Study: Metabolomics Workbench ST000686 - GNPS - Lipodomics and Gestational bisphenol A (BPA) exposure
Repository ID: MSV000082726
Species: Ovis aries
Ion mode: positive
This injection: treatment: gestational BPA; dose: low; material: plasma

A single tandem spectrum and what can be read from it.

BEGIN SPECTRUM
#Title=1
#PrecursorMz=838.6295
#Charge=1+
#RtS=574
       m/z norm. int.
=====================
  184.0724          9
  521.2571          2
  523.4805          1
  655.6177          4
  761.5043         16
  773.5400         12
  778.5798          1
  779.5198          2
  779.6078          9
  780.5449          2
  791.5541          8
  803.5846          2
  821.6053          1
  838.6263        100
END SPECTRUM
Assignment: Level 3: PC 40:4 | C48H88NO8P | [M+H]+. Only the total of carbons and double bonds is known.
Fragment ions: m/z 838.6263 C48H89NO8P+ precursor; m/z 821.6053 C48H86O8P+ (NH3 lost); m/z 778.5798 C45H81NO7P+ (C3H8O lost); m/z 655.6177 C41H84O3P+ (C7H5NO5 lost); m/z 184.0724 C5H15NO4P+
